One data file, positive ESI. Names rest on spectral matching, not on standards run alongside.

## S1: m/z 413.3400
95.084[14%] C7H11+
99.080[12%] C6H11O+
107.084[10%] C8H11+
109.103[7%] C8H13+
121.099[8%]
123.117[8%]
133.100[12%]
135.116[9%]
147.116[10%]
149.132[18%]
159.116[8%]
161.133[15%]
163.147[14%]
172.060[30%]
173.131[12%] C13H17+
175.146[19%]
177.165[7%] C13H21+
187.149[9%] C14H19+
189.163[24%] C14H21+
190.069[19%]
191.178[7%] C14H23+
201.164[11%] C15H21+
203.180[17%] C15H23+
204.186[6%]
205.156[7%] C14H21O+
207.175[8%] C14H23O+
217.199[7%]
219.173[11%] C15H23O+
284.186[21%]
311.234[9%] C22H31O+
377.320[11%] C28H41+
379.310[9%]
394.355[8%]
395.328[90%] C28H43O+
396.331[17%]
413.341[100%] C28H45O2+ precursor
Ion formula C28H45O2+; adduct and structure open. Estimated probability 0.92. RT = 659 s.
Candidates for C28H44O2 [M+H]+, with the chance of each: CC1C(=O)CCC2C1(C)CCC1C2(C)CCC2(C)C3CC(=O)CCC3(C)CCC12C 0.15; CC1(C)CCC23CCC4(C)C(CCC5C6(C)CCC(=O)CC6CCC54C)C2C1OC3 (in silico) 0.03; not listed 0.82

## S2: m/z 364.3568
81.069[5%] C6H9+
83.086[5%] C6H11+
93.070[4%] C7H9+
95.085[13%] C7H11+
97.100[14%] C7H13+
100.076[6%] C5H10NO+
105.069[4%]
109.100[17%] C8H13+
111.116[7%] C8H15+
114.091[7%] C6H12NO+
119.085[4%] C9H11+
121.100[9%]
123.115[18%]
125.098[5%]
128.108[6%] C7H14NO+
133.100[11%]
135.117[8%]
137.131[5%] C10H17+
142.124[5%] C8H16NO+
147.117[10%]
149.134[7%]
151.111[4%] C10H15O+
151.149[11%] C11H19+
161.133[9%]
163.148[5%]
165.131[5%]
165.163[7%] C12H21+
175.145[6%]
237.219[4%] C16H29O+
268.260[4%] C17H34NO+
291.270[4%] C20H35O+
329.318[29%] C24H41+
330.324[5%]
347.330[100%] C24H43O+
348.331[12%]
364.356[58%] C24H46NO+ precursor
Ion formula C24H46NO+; adduct and structure open. Estimated probability 0.98. RT = 668 s

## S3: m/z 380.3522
81.070[8%] C6H9+
83.087[6%] C6H11+
95.085[20%] C7H11+
97.101[15%] C7H13+
109.101[17%] C8H13+
121.101[10%]
123.116[18%]
128.144[10%] C8H18N+
133.100[6%]
135.116[11%]
137.132[10%] C10H17+
142.158[54%] C9H20N+
147.118[6%]
149.129[7%]
151.146[6%] C11H19+
156.176[24%]
177.161[5%]
189.164[5%] C14H21+
191.180[7%] C14H23+
203.180[9%] C15H23+
217.164[5%]
221.191[7%] C15H25O+
223.206[7%] C15H27O+
224.198[13%] C14H26NO+
226.215[10%] C14H28NO+
237.183[9%] C15H25O2+
238.216[50%] C15H28NO+
240.231[10%] C15H30NO+
251.198[6%] C16H27O2+
252.230[14%] C16H30NO+
254.215[5%]
345.312[28%] C24H41O+
362.337[8%]
363.325[100%] C24H43O2+
364.325[15%]
380.353[47%] C24H46NO2+ precursor
Ion formula C24H46NO2+; adduct and structure open. Estimated probability 0.97. RT = 669 s

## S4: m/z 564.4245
81.071[3%]
95.085[6%] C7H11+
109.101[6%] C8H13+
119.089[3%]
121.100[3%]
123.116[6%]
133.101[3%]
135.115[6%]
147.116[4%]
149.134[6%]
161.131[4%]
189.167[4%]
191.180[15%] C14H23+
203.180[13%] C15H23+
205.196[6%] C15H25+
215.181[3%]
217.124[4%]
217.193[6%] C16H25+
227.185[3%]
229.194[7%] C17H25+
241.198[5%]
245.192[5%] C17H25O+
247.205[12%] C17H27O+
259.203[8%] C18H27O+
313.179[6%]
325.293[3%]
407.366[10%] C30H47+
408.369[3%]
425.377[23%] C30H49O+
426.382[4%]
443.389[5%] C30H51O2+
511.375[14%] C33H51O4+
512.387[4%]
529.388[100%] C33H53O5+
530.396[16%]
564.423[26%] C33H58NO6+ precursor
Likely formula C33H54O6 ([M+NH4]+, ion C33H58NO6+). Estimated probability 0.98. RT = 683 s

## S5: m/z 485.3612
109.102[7%] C8H13+
123.117[5%]
133.101[24%]
135.117[9%]
145.100[5%] C11H13+
147.117[7%]
149.134[7%]
151.110[6%] C10H15O+
159.117[6%]
161.132[4%]
163.150[6%]
165.125[5%] C11H17O+
175.111[8%] C12H15O+
193.124[9%] C12H17O2+
201.122[5%]
207.139[5%] C13H19O2+
217.160[5%] C15H21O+
219.213[5%]
221.158[7%]
229.120[5%] C15H17O2+
245.194[5%]
245.225[9%] C18H29+
247.206[4%] C17H27O+
291.235[10%]
319.227[17%] C20H31O3+
324.321[4%]
329.246[10%] C22H33O2+
421.349[4%] C30H45O+
439.362[6%]
449.342[32%] C31H45O2+
450.352[10%]
451.353[8%]
467.351[96%] C31H47O3+
468.352[27%]
469.368[14%]
485.364[100%] C31H49O4+ precursor
Ion formula C31H49O4+; adduct and structure open. Estimated probability 1.00. RT = 684 s

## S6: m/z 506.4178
95.088[25%]
109.100[31%] C8H13+
119.085[27%] C9H11+
121.100[24%]
123.118[22%]
133.101[24%]
135.118[27%]
149.132[37%]
159.115[30%]
161.136[27%]
163.148[29%]
175.148[34%]
187.148[24%] C14H19+
189.165[37%] C14H21+
191.179[19%] C14H23+
203.180[20%] C15H23+
215.180[26%] C16H23+
227.178[17%] C17H23+
229.196[54%] C17H25+
241.195[22%] C18H25+
247.207[87%] C17H27O+
255.208[16%] C19H27+
259.205[37%] C18H27O+
273.225[20%]
297.257[23%]
437.373[26%]
453.381[22%]
455.384[26%]
457.365[21%] C30H49O3+
470.373[21%]
471.383[100%] C31H51O3+
472.395[26%]
488.390[15%]
489.391[80%] C31H53O4+
490.390[16%] C30H52NO4+
506.421[37%] C31H56NO4+ precursor
Ion formula C31H56NO4+; adduct and structure open. Estimated probability 0.97. RT = 685 s

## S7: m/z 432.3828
95.085[4%]
99.080[5%] C6H11O+
109.101[8%] C8H13+
119.086[6%] C9H11+
123.115[4%]
133.100[6%]
135.118[5%]
147.117[3%]
149.133[8%]
161.131[7%]
163.149[6%]
173.132[8%] C13H17+
175.149[16%]
177.164[2%]
187.149[5%] C14H19+
189.163[13%] C14H21+
191.179[25%] C14H23+
193.159[3%]
201.163[2%]
203.178[13%] C15H23+
204.179[2%]
205.194[14%] C15H25+
207.177[2%]
217.195[9%] C16H25+
219.210[3%]
229.192[6%]
241.193[3%]
247.206[10%] C17H27O+
259.204[5%] C18H27O+
379.335[27%] C28H43+
380.340[4%]
397.347[100%] C28H45O+
398.348[20%]
415.358[19%] C28H47O2+
416.363[3%]
432.376[5%]
Likely formula C28H46O2 ([M+NH4]+, ion C28H50NO2+). Estimated probability 0.99. RT = 692 s

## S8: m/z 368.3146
81.071[27%] C6H9+
83.086[15%] C6H11+
93.069[19%] C7H9+
95.049[25%] C6H7O+
95.085[56%] C7H11+
97.101[19%] C7H13+
100.111[24%]
109.101[34%] C8H13+
119.087[18%] C9H11+
121.102[27%]
123.117[28%]
133.100[16%]
135.118[16%]
139.113[43%] C9H15O+
140.143[33%]
147.116[31%]
149.132[25%]
151.148[15%] C11H19+
161.132[25%]
163.149[17%]
165.128[20%] C11H17O+
167.142[19%] C11H19O+
175.150[20%]
185.153[14%] C11H21O2+
189.162[15%] C14H21+
191.178[19%] C14H23+
203.179[17%]
207.175[25%] C14H23O+
228.196[15%] C13H26NO2+
268.227[55%] C16H30NO2+
273.257[23%] C20H33+
291.268[100%] C20H35O+
309.277[25%] C20H37O2+
333.279[73%] C22H37O2+
351.290[54%] C22H39O3+
368.315[27%] C22H42NO3+ precursor
Ion formula C22H42NO3+; adduct and structure open. Estimated probability 1.00. RT = 696 s

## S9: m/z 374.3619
85.102[11%] C6H13+
95.085[11%] C7H11+
97.100[8%] C7H13+
109.100[10%] C8H13+
121.101[10%]
135.117[12%]
139.110[14%] C9H15O+
143.108[9%]
149.131[13%]
153.128[19%] C10H17O+
163.148[15%]
167.143[13%] C11H19O+
171.140[14%]
177.164[9%] C13H21+
181.159[16%] C12H21O+
185.153[16%] C11H21O2+
191.178[8%] C14H23+
195.175[10%] C13H23O+
199.169[11%] C12H23O2+
205.196[9%] C15H25+
209.192[14%]
213.188[13%]
219.212[10%]
223.204[8%]
227.197[9%]
237.220[9%]
241.216[17%]
251.240[10%]
255.229[8%]
265.255[8%]
269.247[10%]
303.305[34%] C22H39+
321.316[100%] C22H41O+
322.317[13%]
339.324[64%] C22H43O2+
340.326[9%]
Likely formula C22H44O3 ([M+NH4]+, ion C22H48NO3+). Class: Fatty Acyls. Estimated probability 0.92. RT = 697 s

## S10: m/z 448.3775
389.338[4%]
430.368[100%] C28H48NO2+
431.372[20%]
448.379[51%] C28H50NO3+ precursor
Ion formula C28H50NO3+; adduct and structure open. Estimated probability 0.94. RT = 700 s

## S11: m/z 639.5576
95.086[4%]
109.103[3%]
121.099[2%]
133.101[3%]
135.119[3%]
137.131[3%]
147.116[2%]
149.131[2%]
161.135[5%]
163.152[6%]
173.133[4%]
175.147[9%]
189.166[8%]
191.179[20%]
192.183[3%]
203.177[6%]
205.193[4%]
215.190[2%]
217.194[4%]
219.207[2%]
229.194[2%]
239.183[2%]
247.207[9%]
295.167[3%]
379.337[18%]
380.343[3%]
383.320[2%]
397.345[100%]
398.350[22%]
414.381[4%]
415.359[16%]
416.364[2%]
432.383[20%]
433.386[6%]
Unknown. RT = 701 s

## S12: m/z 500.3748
95.084[3%]
97.101[5%] C7H13+
119.084[4%] C9H11+
123.116[4%]
137.131[4%] C10H17+
147.117[20%]
149.098[9%]
149.129[3%]
165.128[9%] C11H17O+
167.108[4%] C10H15O2+
175.147[4%]
181.121[3%]
189.162[3%]
193.123[5%] C12H17O2+
207.138[23%] C13H19O2+
221.155[11%] C14H21O2+
235.169[4%]
236.129[5%] C13H18NO3+
245.226[8%] C18H29+
254.138[5%] C13H20NO4+
255.142[3%]
255.211[5%] C19H27+
273.219[11%] C19H29O+
291.233[36%] C19H31O2+
292.229[4%]
301.215[4%] C20H29O2+
310.200[7%] C17H28NO4+
319.226[100%] C20H31O3+
320.231[12%]
465.335[20%] C31H45O3+
465.385[6%]
466.336[4%]
482.375[4%]
483.350[30%] C31H47O4+
484.346[4%]
484.384[4%]
Likely formula C31H46O4 ([M+NH4]+, ion C31H50NO4+). Estimated probability 0.97. RT = 702 s

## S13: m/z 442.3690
95.086[5%] C7H11+
107.087[3%]
109.102[3%]
119.086[3%]
121.100[4%]
123.116[3%]
133.100[4%]
135.117[3%]
147.116[4%]
149.132[4%]
161.132[4%]
163.150[4%]
173.132[3%]
175.149[4%]
177.164[4%] C13H21+
187.149[36%] C14H19+
188.149[5%]
189.165[7%] C14H21+
191.181[6%] C14H23+
201.164[100%] C15H21+
202.167[13%]
203.180[3%]
207.174[9%] C14H23O+
215.179[6%] C16H23+
217.195[5%] C16H25+
219.174[19%] C15H23O+
220.178[5%]
229.197[3%]
233.190[5%] C16H25O+
389.319[11%] C29H41+
407.332[23%] C29H43O+
408.334[5%]
423.363[7%]
424.367[4%]
425.379[9%]
442.372[65%] C29H48NO2+ precursor
Ion formula C29H48NO2+; adduct and structure open. This ion alone may not settle the call. Estimated probability 0.91. RT = 710 s

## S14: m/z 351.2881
81.070[19%] C6H9+
93.070[22%] C7H9+
95.049[17%] C6H7O+
95.086[36%] C7H11+
97.100[13%] C7H13+
99.080[44%] C6H11O+
107.085[23%] C8H11+
109.101[42%] C8H13+
119.084[12%] C9H11+
121.102[34%]
123.117[24%]
133.102[13%]
135.117[49%]
137.134[16%]
139.113[18%] C9H15O+
147.117[20%]
149.132[63%]
151.111[14%] C10H15O+
153.127[19%] C10H17O+
161.133[36%]
163.148[19%]
165.126[18%] C11H17O+
167.143[51%] C11H19O+
175.147[21%]
177.164[23%] C13H21+
185.154[70%] C11H21O2+
189.164[21%] C14H21+
203.182[14%]
207.176[13%] C14H23O+
273.257[33%] C20H33+
291.269[100%] C20H35O+
292.270[19%]
309.279[51%] C20H37O2+
333.281[58%] C22H37O2+
334.282[12%]
351.291[91%] C22H39O3+ precursor
Ion formula C22H39O3+; adduct and structure open. Estimated probability 0.99. RT = 714 s

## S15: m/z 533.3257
105.070[5%] C8H9+
107.049[17%] C7H7O+
109.100[10%] C8H13+
123.079[6%] C8H11O+
133.065[63%] C9H9O+
147.080[11%] C10H11O+
161.098[7%]
175.151[10%]
191.178[11%] C14H23+
203.144[69%] C14H19O+
203.177[11%] C15H23+
204.146[5%]
207.115[7%] C16H15+
225.127[7%] C16H17O+
227.144[8%] C16H19O+
237.124[9%]
239.178[6%] C18H23+
249.164[6%] C19H21+
253.122[8%] C17H17O2+
253.159[7%] C18H21O+
255.140[9%] C17H19O2+
255.178[6%]
267.174[29%] C19H23O+
277.157[11%] C20H21O+
283.168[7%] C19H23O2+
285.186[16%] C19H25O2+
293.170[6%]
295.169[100%] C20H23O2+
296.172[9%]
313.181[82%] C20H25O3+
313.275[6%] C19H37O3+
314.185[9%]
497.306[7%] C34H41O3+
497.363[30%]
498.366[27%]
515.322[14%]
Ion formula C34H45O5+; adduct and structure open. Estimated probability 0.91. RT = 716 s

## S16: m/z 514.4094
71.086[2%]
81.070[3%]
87.043[2%]
88.078[2%]
95.049[4%] C6H7O+
95.087[7%] C7H11+
97.102[3%]
109.100[6%] C8H13+
111.116[5%] C8H15+
121.101[5%]
123.117[4%]
135.117[4%]
137.131[3%]
139.112[2%]
149.133[4%]
151.148[3%]
155.070[63%] C8H11O3+
163.149[6%]
165.163[3%]
177.164[7%] C13H21+
179.179[2%]
191.178[8%] C14H23+
221.226[3%]
307.305[6%]
317.320[41%] C23H41+
318.319[4%]
335.331[54%] C23H43O+
336.336[8%]
353.343[38%] C23H45O2+
354.342[4%]
419.353[100%] C27H47O3+
420.357[15%]
461.364[39%] C29H49O4+
462.369[7%]
479.350[3%]
497.369[4%]
Likely formula C29H52O6 ([M+NH4]+, ion C29H56NO6+). Estimated probability 0.99. RT = 732 s

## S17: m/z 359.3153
71.086[10%] C5H11+
81.069[7%] C6H9+
83.085[9%] C6H11+
85.102[13%] C6H13+
95.085[20%] C7H11+
97.102[12%] C7H13+
99.117[5%] C7H15+
109.101[26%] C8H13+
111.117[14%] C8H15+
123.117[14%]
137.133[5%] C10H17+
141.161[3%]
151.147[5%] C11H19+
153.130[2%]
153.161[2%]
165.167[5%]
167.180[2%]
193.199[5%]
249.260[10%] C18H33+
267.268[59%] C18H35O+
268.275[8%]
285.279[9%] C18H37O2+
303.290[6%]
341.306[100%] C21H41O3+
341.361[3%]
342.307[29%]
Tentative: MG 18:0 (C21H42O4, [M+H]+). RT = 734 s

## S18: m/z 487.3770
95.087[9%] C7H11+
107.085[13%] C8H11+
109.100[10%] C8H13+
119.086[8%] C9H11+
121.101[15%]
123.118[7%]
124.119[6%]
133.106[7%]
135.118[10%]
137.095[15%] C9H13O+
147.116[11%]
149.133[9%]
153.092[13%] C9H13O2+
159.115[7%]
163.149[10%]
175.149[14%]
177.166[6%]
187.151[10%]
189.164[32%] C14H21+
205.161[6%]
207.177[12%]
219.212[8%] C16H27+
247.204[7%] C17H27O+
287.277[16%]
319.268[7%]
397.349[7%] C28H45O+
433.341[8%] C31H45O+
435.365[13%]
451.357[63%] C31H47O2+
451.421[6%]
452.366[19%]
453.371[45%]
469.368[100%] C31H49O3+
470.374[33%]
471.380[16%]
487.380[60%] C31H51O4+ precursor
Ion formula probably C31H51O4+. Estimated probability 0.83. RT = 741 s

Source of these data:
Source given for the study: eudicotyledons
Instrument: Maxis II q-TOF
Preparation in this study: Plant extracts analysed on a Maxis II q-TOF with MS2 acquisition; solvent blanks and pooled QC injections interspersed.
Dataset: Various plant parts
Accession: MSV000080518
